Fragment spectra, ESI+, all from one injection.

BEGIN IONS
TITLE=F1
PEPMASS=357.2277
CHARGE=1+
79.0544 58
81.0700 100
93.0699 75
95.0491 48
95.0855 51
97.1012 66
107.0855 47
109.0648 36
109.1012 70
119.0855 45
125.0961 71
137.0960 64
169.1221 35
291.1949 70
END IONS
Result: Likely formula C19H32O6 ([M+H]+, ion C19H33O6+). (p = 0.78). tR 4.7 min.
Peak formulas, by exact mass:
m/z 79.0544 C6H7+
m/z 81.0700 C6H9+
m/z 93.0699 C7H9+
m/z 95.0491 C6H7O+
m/z 95.0855 C7H11+
m/z 97.1012 C7H13+
m/z 107.0855 C8H11+
m/z 109.0648 C7H9O+
m/z 109.1012 C8H13+
m/z 119.0855 C9H11+
m/z 125.0961 C8H13O+
m/z 137.0960 C9H13O+
m/z 169.1221 C10H17O2+
m/z 291.1949 C18H27O3+ (CH6O3 lost)

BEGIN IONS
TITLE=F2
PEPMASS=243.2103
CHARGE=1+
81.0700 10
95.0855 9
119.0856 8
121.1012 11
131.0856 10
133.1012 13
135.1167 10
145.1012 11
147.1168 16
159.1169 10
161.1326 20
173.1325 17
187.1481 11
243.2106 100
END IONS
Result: The ion is C18H27+. (p = 1.00). tR 5.1 min.
Peak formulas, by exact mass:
m/z 81.0700 C6H9+
m/z 95.0855 C7H11+
m/z 119.0856 C9H11+
m/z 131.0856 C10H11+
m/z 135.1167 C10H15+
m/z 145.1012 C11H13+ (C7H14 lost)
m/z 147.1168 C11H15+ (C7H12 lost)
m/z 159.1169 C12H15+ (C6H12 lost)
m/z 161.1326 C12H17+ (C6H10 lost)
m/z 173.1325 C13H17+ (C5H10 lost)
m/z 187.1481 C14H19+ (C4H8 lost)
m/z 243.2106 precursor

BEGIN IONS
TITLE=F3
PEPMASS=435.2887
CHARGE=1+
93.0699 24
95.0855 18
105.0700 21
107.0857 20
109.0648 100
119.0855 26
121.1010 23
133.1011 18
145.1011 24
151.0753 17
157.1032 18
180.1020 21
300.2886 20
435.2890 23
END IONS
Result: The ion is C29H39O3+. (p = 0.98). tR 5.1 min.
Peak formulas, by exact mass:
m/z 93.0699 C7H9+
m/z 95.0855 C7H11+
m/z 105.0700 C8H9+
m/z 107.0857 C8H11+
m/z 109.0648 C7H9O+
m/z 119.0855 C9H11+
m/z 145.1011 C11H13+
m/z 151.0753 C9H11O2+
m/z 435.2890 precursor

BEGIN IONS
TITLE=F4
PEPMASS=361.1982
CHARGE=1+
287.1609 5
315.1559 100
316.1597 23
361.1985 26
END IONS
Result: Likely formula C19H30O5 ([M+Na]+, ion C19H30NaO5+). (p = 0.96). tR 5.1 min.
Peak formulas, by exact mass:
m/z 287.1609 C16H24NaO3+ (C3H6O2 lost)
m/z 315.1559 C17H24NaO4+ (C2H6O lost)
m/z 361.1985 precursor

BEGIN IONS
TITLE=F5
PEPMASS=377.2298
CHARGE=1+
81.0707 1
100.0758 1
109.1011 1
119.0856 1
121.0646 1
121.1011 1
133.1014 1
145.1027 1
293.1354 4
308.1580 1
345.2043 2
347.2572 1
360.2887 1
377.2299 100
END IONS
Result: Likely formula C20H34O5 ([M+Na]+, ion C20H34NaO5+). (p = 0.98). tR 5.2 min.
Peak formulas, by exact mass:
m/z 81.0707 C6H9+
m/z 109.1011 C8H13+
m/z 119.0856 C9H11+
m/z 121.0646 C8H9O+
m/z 293.1354 C14H22NaO5+ (C6H12 lost)
m/z 345.2043 C19H30NaO4+ (CH4O lost)
m/z 377.2299 precursor

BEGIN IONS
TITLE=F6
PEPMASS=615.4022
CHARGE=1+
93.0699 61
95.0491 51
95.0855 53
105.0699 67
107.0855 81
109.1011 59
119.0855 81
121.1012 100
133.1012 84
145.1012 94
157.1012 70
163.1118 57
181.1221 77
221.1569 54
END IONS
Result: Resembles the [M+H]+ spectrum of Astaxanthin (CC(C=CC=C(C)C=CC1C(C)C(=O)C(=O)CC1(C)C)=CC=CC=C(C)C=CC=C(C)C=CC1C(C)C(=O)C(=O)CC1(C)C, m/z 597.3938); the precursor differs by +H2O. (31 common, 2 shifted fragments) Ion formula C40H55O5+. The scaffold is a hypothesis. tR 5.3 min.
Peak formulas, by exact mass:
m/z 93.0699 C7H9+
m/z 95.0491 C6H7O+
m/z 95.0855 C7H11+
m/z 105.0699 C8H9+
m/z 107.0855 C8H11+
m/z 109.1011 C8H13+
m/z 119.0855 C9H11+
m/z 145.1012 C11H13+
m/z 157.1012 C12H13+
m/z 163.1118 C11H15O+

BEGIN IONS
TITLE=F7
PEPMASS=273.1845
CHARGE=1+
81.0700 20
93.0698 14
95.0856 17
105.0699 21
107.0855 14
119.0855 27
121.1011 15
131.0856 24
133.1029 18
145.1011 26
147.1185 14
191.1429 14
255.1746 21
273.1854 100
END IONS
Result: The ion is C18H25O2+. (p = 1.00). tR 5.3 min.
Peak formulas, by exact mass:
m/z 81.0700 C6H9+
m/z 93.0698 C7H9+
m/z 95.0856 C7H11+
m/z 105.0699 C8H9+
m/z 107.0855 C8H11+
m/z 119.0855 C9H11+
m/z 131.0856 C10H11+
m/z 145.1011 C11H13+
m/z 191.1429 C13H19O+ (C5H6O lost)
m/z 255.1746 C18H23O+ (H2O lost)
m/z 273.1854 precursor

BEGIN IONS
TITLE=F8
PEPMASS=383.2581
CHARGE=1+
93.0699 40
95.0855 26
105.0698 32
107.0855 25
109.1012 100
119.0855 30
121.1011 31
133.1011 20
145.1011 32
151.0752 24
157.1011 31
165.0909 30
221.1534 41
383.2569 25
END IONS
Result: The ion is C25H35O3+. (p = 1.00). tR 5.3 min.
Peak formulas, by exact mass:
m/z 93.0699 C7H9+
m/z 95.0855 C7H11+
m/z 105.0698 C8H9+
m/z 107.0855 C8H11+
m/z 109.1012 C8H13+
m/z 119.0855 C9H11+
m/z 145.1011 C11H13+
m/z 151.0752 C9H11O2+
m/z 157.1011 C12H13+
m/z 165.0909 C10H13O2+
m/z 221.1534 C14H21O2+
m/z 383.2569 precursor

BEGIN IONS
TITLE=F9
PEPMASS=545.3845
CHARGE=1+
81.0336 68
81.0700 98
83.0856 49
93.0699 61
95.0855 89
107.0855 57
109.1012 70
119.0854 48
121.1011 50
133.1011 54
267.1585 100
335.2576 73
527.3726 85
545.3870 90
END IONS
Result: The ion is C33H53O6+. (p = 0.94). tR 5.4 min.
Peak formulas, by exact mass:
m/z 81.0336 C5H5O+
m/z 81.0700 C6H9+
m/z 83.0856 C6H11+
m/z 93.0699 C7H9+
m/z 95.0855 C7H11+
m/z 107.0855 C8H11+
m/z 109.1012 C8H13+
m/z 119.0854 C9H11+
m/z 267.1585 C15H23O4+
m/z 335.2576 C21H35O3+
m/z 527.3726 C33H51O5+ (H2O lost)
m/z 545.3870 precursor

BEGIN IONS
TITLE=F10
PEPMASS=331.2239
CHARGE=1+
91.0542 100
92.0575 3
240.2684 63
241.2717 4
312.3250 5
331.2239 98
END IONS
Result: The ion is C19H32NaO3+. This ion alone may not settle the call. (p = 0.94). tR 5.4 min.
Peak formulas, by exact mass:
m/z 91.0542 C7H7+
m/z 331.2239 precursor

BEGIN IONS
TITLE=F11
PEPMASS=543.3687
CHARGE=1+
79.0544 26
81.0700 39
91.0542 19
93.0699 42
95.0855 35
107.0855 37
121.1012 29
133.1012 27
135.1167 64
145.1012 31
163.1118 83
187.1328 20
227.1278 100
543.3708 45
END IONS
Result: The ion is C33H51O6+. (p = 0.94). tR 5.4 min.
Peak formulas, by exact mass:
m/z 79.0544 C6H7+
m/z 81.0700 C6H9+
m/z 91.0542 C7H7+
m/z 93.0699 C7H9+
m/z 95.0855 C7H11+
m/z 107.0855 C8H11+
m/z 135.1167 C10H15+
m/z 145.1012 C11H13+
m/z 163.1118 C11H15O+
m/z 187.1328 C10H19O3+
m/z 227.1278 C12H19O4+
m/z 543.3708 precursor

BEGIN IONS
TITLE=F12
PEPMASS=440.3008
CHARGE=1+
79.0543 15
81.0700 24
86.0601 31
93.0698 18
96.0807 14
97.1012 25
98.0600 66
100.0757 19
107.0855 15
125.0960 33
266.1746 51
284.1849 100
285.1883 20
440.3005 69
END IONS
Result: Best formula C24H41NO6 as [M+H]+; not identified further. tR 5.4 min.
Peak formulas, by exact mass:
m/z 79.0543 C6H7+
m/z 81.0700 C6H9+
m/z 86.0601 C4H8NO+
m/z 93.0698 C7H9+
m/z 96.0807 C6H10N+
m/z 97.1012 C7H13+
m/z 98.0600 C5H8NO+
m/z 100.0757 C5H10NO+
m/z 107.0855 C8H11+
m/z 125.0960 C8H13O+
m/z 266.1746 C15H24NO3+
m/z 284.1849 C15H26NO4+
m/z 440.3005 precursor

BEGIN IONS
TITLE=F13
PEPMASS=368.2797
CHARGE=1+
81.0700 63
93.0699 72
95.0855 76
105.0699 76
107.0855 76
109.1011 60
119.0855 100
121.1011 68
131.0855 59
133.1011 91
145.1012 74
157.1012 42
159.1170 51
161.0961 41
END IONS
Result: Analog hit: 7-hydroxy-1,4a-dimethyl-9-oxo-7-propan-2-yl-2,3,4,4b,5,6,10,10a-octahydrophenanthrene-1-carboxylic acid | CC(C)C1(O)C=C2C(=O)CC3C(C)(C(=O)O)CCCC3(C)C2CC1 | [M+NH4]+ | delta +16.0313 | +CH4. (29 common, 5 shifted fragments) Likely C21H34O4, observed as [M+NH4]+. The formula is firmer than the structure. tR 5.4 min.
Peak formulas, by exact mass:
m/z 81.0700 C6H9+
m/z 93.0699 C7H9+
m/z 95.0855 C7H11+
m/z 105.0699 C8H9+
m/z 107.0855 C8H11+
m/z 109.1011 C8H13+
m/z 119.0855 C9H11+
m/z 131.0855 C10H11+
m/z 145.1012 C11H13+
m/z 157.1012 C12H13+
m/z 159.1170 C12H15+

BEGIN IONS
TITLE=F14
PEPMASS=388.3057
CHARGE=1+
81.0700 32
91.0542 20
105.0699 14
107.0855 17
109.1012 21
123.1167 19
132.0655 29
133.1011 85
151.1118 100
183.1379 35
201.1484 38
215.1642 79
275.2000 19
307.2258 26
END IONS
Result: The ion is C21H42NO5+. (p = 0.93). tR 5.5 min.
Peak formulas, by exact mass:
m/z 81.0700 C6H9+
m/z 91.0542 C7H7+
m/z 105.0699 C8H9+
m/z 107.0855 C8H11+
m/z 109.1012 C8H13+
m/z 123.1167 C9H15+
m/z 151.1118 C10H15O+
m/z 183.1379 C11H19O2+
m/z 201.1484 C11H21O3+
m/z 215.1642 C12H23O3+
m/z 275.2000 C18H27O2+
m/z 307.2258 C19H31O3+ (C2H11NO2 lost)

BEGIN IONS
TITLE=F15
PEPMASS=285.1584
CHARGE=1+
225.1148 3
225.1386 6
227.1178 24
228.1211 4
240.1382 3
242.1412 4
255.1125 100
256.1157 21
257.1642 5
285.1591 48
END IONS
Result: Likely formula C17H20N2O2 ([M+H]+, ion C17H21N2O2+). (p = 0.93). tR 5.5 min.
Peak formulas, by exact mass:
m/z 225.1386 C15H17N2+ (C2H4O2 lost)
m/z 227.1178 C14H15N2O+ (C3H6O lost)
m/z 255.1125 C15H15N2O2+ (C2H6 lost)
m/z 257.1642 C16H21N2O+ (CO lost)
m/z 285.1591 precursor

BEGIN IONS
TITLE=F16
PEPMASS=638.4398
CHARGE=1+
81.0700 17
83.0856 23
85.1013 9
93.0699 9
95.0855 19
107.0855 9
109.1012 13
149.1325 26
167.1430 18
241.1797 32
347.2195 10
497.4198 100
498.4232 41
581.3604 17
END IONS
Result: The ion is C32H65NO9P+. Class: Glycerophospholipids. (p = 1.00). tR 5.6 min.
Peak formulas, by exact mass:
m/z 81.0700 C6H9+
m/z 83.0856 C6H11+
m/z 85.1013 C6H13+
m/z 93.0699 C7H9+
m/z 95.0855 C7H11+
m/z 107.0855 C8H11+
m/z 109.1012 C8H13+
m/z 149.1325 C11H17+
m/z 167.1430 C11H19O+
m/z 241.1797 C14H25O3+
m/z 347.2195 C21H31O4+
m/z 497.4198 C30H57O5+

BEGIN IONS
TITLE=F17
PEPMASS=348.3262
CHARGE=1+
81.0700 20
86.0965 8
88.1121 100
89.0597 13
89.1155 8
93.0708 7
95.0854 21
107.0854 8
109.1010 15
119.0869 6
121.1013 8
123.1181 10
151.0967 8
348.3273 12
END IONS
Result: The ion is C23H42NO+. (p = 1.00). tR 5.7 min.
Peak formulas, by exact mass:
m/z 81.0700 C6H9+
m/z 86.0965 C5H12N+
m/z 88.1121 C5H14N+
m/z 93.0708 C7H9+
m/z 95.0854 C7H11+
m/z 107.0854 C8H11+
m/z 109.1010 C8H13+
m/z 348.3273 precursor

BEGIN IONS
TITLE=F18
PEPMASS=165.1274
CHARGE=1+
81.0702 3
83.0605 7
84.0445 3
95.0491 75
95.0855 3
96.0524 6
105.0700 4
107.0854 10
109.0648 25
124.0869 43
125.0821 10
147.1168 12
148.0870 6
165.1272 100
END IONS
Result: The ion is C11H17O+. (p = 1.00). tR 5.7 min.
Peak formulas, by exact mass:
m/z 95.0491 C6H7O+ (C5H10 lost)
m/z 105.0700 C8H9+ (C3H8O lost)
m/z 107.0854 C8H11+ (C3H6O lost)
m/z 109.0648 C7H9O+ (C4H8 lost)
m/z 147.1168 C11H15+ (H2O lost)
m/z 165.1272 precursor

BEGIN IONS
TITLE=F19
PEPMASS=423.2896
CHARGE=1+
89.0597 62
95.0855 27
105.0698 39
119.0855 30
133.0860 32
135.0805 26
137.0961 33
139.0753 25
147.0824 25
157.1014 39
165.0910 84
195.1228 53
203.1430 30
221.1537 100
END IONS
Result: The ion is C28H39O3+. (p = 0.93). tR 5.7 min.
Peak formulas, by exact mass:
m/z 95.0855 C7H11+
m/z 105.0698 C8H9+
m/z 119.0855 C9H11+
m/z 135.0805 C9H11O+
m/z 137.0961 C9H13O+
m/z 139.0753 C8H11O2+
m/z 157.1014 C12H13+
m/z 165.0910 C10H13O2+
m/z 203.1430 C14H19O+
m/z 221.1537 C14H21O2+

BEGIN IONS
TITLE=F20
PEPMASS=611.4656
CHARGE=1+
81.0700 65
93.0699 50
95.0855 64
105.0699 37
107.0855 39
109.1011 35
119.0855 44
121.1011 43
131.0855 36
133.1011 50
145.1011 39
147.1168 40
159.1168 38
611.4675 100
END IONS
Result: The ion is C39H63O5+. (p = 0.99). tR 5.7 min.
Peak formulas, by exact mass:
m/z 81.0700 C6H9+
m/z 93.0699 C7H9+
m/z 95.0855 C7H11+
m/z 105.0699 C8H9+
m/z 107.0855 C8H11+
m/z 109.1011 C8H13+
m/z 119.0855 C9H11+
m/z 131.0855 C10H11+
m/z 145.1011 C11H13+
m/z 147.1168 C11H15+
m/z 159.1168 C12H15+
m/z 611.4675 precursor

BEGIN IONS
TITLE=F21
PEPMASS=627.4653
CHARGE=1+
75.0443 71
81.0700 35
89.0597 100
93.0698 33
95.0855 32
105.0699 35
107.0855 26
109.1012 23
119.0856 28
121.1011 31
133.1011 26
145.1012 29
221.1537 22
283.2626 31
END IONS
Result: The ion is best explained as C39H63O6+. tR 5.7 min.
Peak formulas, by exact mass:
m/z 75.0443 C3H7O2+
m/z 81.0700 C6H9+
m/z 93.0698 C7H9+
m/z 95.0855 C7H11+
m/z 105.0699 C8H9+
m/z 107.0855 C8H11+
m/z 109.1012 C8H13+
m/z 119.0856 C9H11+
m/z 145.1012 C11H13+
m/z 221.1537 C14H21O2+
m/z 283.2626 C18H35O2+

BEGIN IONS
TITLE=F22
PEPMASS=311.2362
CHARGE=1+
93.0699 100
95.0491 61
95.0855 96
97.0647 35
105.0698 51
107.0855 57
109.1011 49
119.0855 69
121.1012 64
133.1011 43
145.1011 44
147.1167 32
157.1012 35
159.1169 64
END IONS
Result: The ion is C22H31O+. (p = 0.99). tR 5.8 min.
Peak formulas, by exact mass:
m/z 93.0699 C7H9+
m/z 95.0491 C6H7O+
m/z 95.0855 C7H11+
m/z 97.0647 C6H9O+
m/z 105.0698 C8H9+
m/z 107.0855 C8H11+
m/z 109.1011 C8H13+
m/z 119.0855 C9H11+
m/z 145.1011 C11H13+
m/z 147.1167 C11H15+
m/z 157.1012 C12H13+
m/z 159.1169 C12H15+
Candidates, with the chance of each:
7% Desogestrel, C#CC1(O)CCC2C3CCC4=CCCCC4C3C(=C)CC21CC as [M+H]+
7% CC(C=CC=C(C)C1=CC2=C(C)CCCC2(C)CCC1)=CC=O as [M+H]+
6% CC(C=CC=C(C)C1=CC2=C(CCC1)CCCC2(C)C)=CC=O as [M+H]+
4% CC12Cc3cocc3CC1CCC1C2CCC2(C)C1CCC2(C)O as [M+H-H2O]+
76% not listed

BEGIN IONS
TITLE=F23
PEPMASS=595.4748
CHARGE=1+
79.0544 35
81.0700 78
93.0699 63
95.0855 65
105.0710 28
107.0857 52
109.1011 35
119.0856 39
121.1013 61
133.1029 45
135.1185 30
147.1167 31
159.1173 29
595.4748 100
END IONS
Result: The ion is C39H63O4+. Class: Glycerolipids. (p = 1.00). tR 6.0 min.
Peak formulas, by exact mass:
m/z 79.0544 C6H7+
m/z 81.0700 C6H9+
m/z 93.0699 C7H9+
m/z 95.0855 C7H11+
m/z 107.0857 C8H11+
m/z 109.1011 C8H13+
m/z 119.0856 C9H11+
m/z 147.1167 C11H15+
m/z 159.1173 C12H15+
m/z 595.4748 precursor

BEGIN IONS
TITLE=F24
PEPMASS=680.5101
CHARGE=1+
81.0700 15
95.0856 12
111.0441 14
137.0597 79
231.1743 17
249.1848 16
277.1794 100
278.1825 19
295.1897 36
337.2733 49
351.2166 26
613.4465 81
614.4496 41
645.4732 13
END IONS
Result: Likely formula C39H66O8 ([M+NH4]+, ion C39H70NO8+). (p = 0.94). tR 6.1 min.
Peak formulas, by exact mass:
m/z 81.0700 C6H9+
m/z 95.0856 C7H11+
m/z 111.0441 C6H7O2+
m/z 137.0597 C8H9O2+
m/z 231.1743 C16H23O+
m/z 249.1848 C16H25O2+
m/z 277.1794 C17H25O3+
m/z 295.1897 C17H27O4+
m/z 337.2733 C21H37O3+
m/z 351.2166 C20H31O5+
m/z 613.4465 C38H61O6+ (CH9NO2 lost)
m/z 645.4732 C39H65O7+ (H2O + NH3 lost)

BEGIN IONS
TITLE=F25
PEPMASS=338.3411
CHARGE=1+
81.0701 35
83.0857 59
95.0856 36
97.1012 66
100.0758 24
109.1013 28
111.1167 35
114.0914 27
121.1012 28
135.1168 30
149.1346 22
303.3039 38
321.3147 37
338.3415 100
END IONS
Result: Likely formula C22H43NO ([M+H]+, ion C22H44NO+). Class: Fatty Acyls. (p = 0.95). tR 6.2 min.
Peak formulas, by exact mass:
m/z 81.0701 C6H9+
m/z 83.0857 C6H11+
m/z 95.0856 C7H11+
m/z 97.1012 C7H13+
m/z 100.0758 C5H10NO+
m/z 109.1013 C8H13+
m/z 111.1167 C8H15+
m/z 114.0914 C6H12NO+
m/z 135.1168 C10H15+
m/z 303.3039 C22H39+ (H2O + NH3 lost)
m/z 321.3147 C22H41O+ (NH3 lost)
m/z 338.3415 precursor

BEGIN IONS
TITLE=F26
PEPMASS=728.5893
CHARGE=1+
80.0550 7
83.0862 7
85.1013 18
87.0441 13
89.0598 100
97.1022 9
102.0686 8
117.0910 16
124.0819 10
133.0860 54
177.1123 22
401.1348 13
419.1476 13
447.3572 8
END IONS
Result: Likely formula C38H78O11 ([M+NH4]+, ion C38H82NO11+). Class: Organooxygen compounds. (p = 0.94). tR 6.2 min.
Peak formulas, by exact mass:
m/z 83.0862 C6H11+
m/z 85.1013 C6H13+
m/z 87.0441 C4H7O2+
m/z 97.1022 C7H13+
m/z 117.0910 C6H13O2+
Candidates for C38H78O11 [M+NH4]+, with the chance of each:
52% CCCCCCCCCCCCCCCCCCOCCOCCOCCOCCOCCOCCOCCOCCOCCOCCO
48% not listed

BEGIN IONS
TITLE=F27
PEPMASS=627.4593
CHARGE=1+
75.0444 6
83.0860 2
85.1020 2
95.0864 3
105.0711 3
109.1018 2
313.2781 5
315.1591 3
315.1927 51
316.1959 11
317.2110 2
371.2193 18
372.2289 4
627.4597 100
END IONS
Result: Likely formula C37H64O6 ([M+Na]+, ion C37H64NaO6+). Class: Glycerolipids. (p = 0.95). tR 6.5 min.
Peak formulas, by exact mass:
m/z 75.0444 C3H7O2+
m/z 95.0864 C7H11+
m/z 109.1018 C8H13+
m/z 315.1591 C19H23O4+
m/z 315.1927 C18H28NaO3+
m/z 371.2193 C21H32NaO4+
m/z 627.4597 precursor

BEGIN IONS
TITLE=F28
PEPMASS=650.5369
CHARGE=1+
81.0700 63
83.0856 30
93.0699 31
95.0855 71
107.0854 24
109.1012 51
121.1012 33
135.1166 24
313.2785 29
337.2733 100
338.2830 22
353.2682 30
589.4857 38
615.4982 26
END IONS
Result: Tentative composition C39H72NO6+. This ion alone may not settle the call. (p = 0.75). tR 6.7 min.
Peak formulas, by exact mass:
m/z 81.0700 C6H9+
m/z 83.0856 C6H11+
m/z 93.0699 C7H9+
m/z 95.0855 C7H11+
m/z 107.0854 C8H11+
m/z 109.1012 C8H13+
m/z 135.1166 C10H15+
m/z 337.2733 C21H37O3+
m/z 338.2830 C24H36N+
m/z 353.2682 C21H37O4+
m/z 589.4857 C37H65O5+ (C2H7NO lost)
m/z 615.4982 C39H67O5+ (H2O + NH3 lost)

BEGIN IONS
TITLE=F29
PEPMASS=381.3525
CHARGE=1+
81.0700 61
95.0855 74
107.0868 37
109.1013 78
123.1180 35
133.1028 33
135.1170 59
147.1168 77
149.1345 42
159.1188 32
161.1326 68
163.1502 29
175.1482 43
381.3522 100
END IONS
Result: The ion is C28H45+. Class: Steroids and steroid derivatives. (p = 0.98). tR 7.0 min.
Peak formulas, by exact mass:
m/z 81.0700 C6H9+
m/z 95.0855 C7H11+
m/z 109.1013 C8H13+
m/z 135.1170 C10H15+
m/z 147.1168 C11H15+
m/z 161.1326 C12H17+
m/z 175.1482 C13H19+
m/z 381.3522 precursor

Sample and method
Organism or sample type: Zea mays with Bacillus subtilis
Instrument: Q-Exactive
Preparation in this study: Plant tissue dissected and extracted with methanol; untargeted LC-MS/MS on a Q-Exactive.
Material: corn plant tissue
Extract: methanol
Treatment: Bacillus subtilis inoculation
Project: Corn-Bacillus Interaction V
